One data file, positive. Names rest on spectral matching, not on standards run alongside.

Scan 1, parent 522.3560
86.1026 4
104.1129 20
105.1164 2
125.0059 5
131.0754 4
184.0784 100 C12H10NO+
185.0815 6
258.1153 2
339.2936 4
504.3453 4
522.3575 20 precursor
Annotation: C26H52NO7P, seen as [M+H]+: LPC 18:1. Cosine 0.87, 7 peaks. Observed at 412 s.

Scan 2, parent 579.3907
109.1074 6
123.1217 6
135.1222 9
137.1381 6
141.0235 52
147.1215 9
149.1373 6
159.0334 11
161.1385 9
175.1525 7
179.1855 7
187.1526 12
201.1677 8
203.1837 8
205.1632 6
205.1997 7
215.1827 7 C16H23+
241.1987 23 C18H25+
255.2148 18
259.2092 12 C18H27O+
283.2458 8 C21H31+
367.3387 100 C27H43+
368.3426 32
369.3495 6
385.3498 59 C27H45O+
386.3526 19
577.3599 15
577.8621 8
Annotation: The ion is C33H55O8+. Observed at 414 s.

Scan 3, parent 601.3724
135.1221 2
141.0237 4
157.0151 3
163.0051 8
181.0152 7 C8H5O5+
187.1535 2
199.0259 79 C8H7O6+
200.0291 6
217.0363 44 C8H9O7+
218.0388 4
233.0020 5
241.1980 3
251.0104 4
255.2140 3
293.0205 5
306.9980 2
325.0084 2
349.0113 3
367.3405 4 C27H43+
368.3422 3
369.3513 6
385.3527 3
425.3421 100 C27H46NaO2+
426.3451 33
427.3480 6
467.3504 4
599.3729 10
601.3723 87 precursor
Annotation: The ion is C33H54NaO8+. Likely class: Steroids and steroid derivatives. This ion alone may not settle the call. Observed at 415 s.

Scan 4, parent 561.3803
95.0914 10
109.1076 10
111.1232 9
121.1071 14
123.1229 9
133.1069 13
135.1195 14
147.1227 8
149.1396 8
159.0335 13
175.1532 10
187.1540 15
201.1681 8
203.1844 12
215.1835 11
217.1997 8
235.2100 10
241.1987 28 C18H25+
253.2232 14
255.2140 26 C19H27+
257.2303 12 C19H29+
259.2105 8
283.2468 12
367.3380 100 C27H43+
368.3438 32
369.3545 15 C27H45+
385.3487 44 C27H45O+
386.3546 14
Annotation: The ion is C33H53O7+. This ion alone may not settle the call. Observed at 415 s.

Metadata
Sample origin: Mus musculus
Mass spectrometer: impact
Preparation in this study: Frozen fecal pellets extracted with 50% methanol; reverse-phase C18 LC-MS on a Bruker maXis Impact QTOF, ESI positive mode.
Run details: treatment: uninfected control; extract: 50% methanol; method: LC-MS C18 positive ESI, maXis Impact; infection phase: post; material: feces; latitude and longitude as deposited: 32.84 N, 117.26 W; health: healthy; time: day 17 post-infection
MassIVE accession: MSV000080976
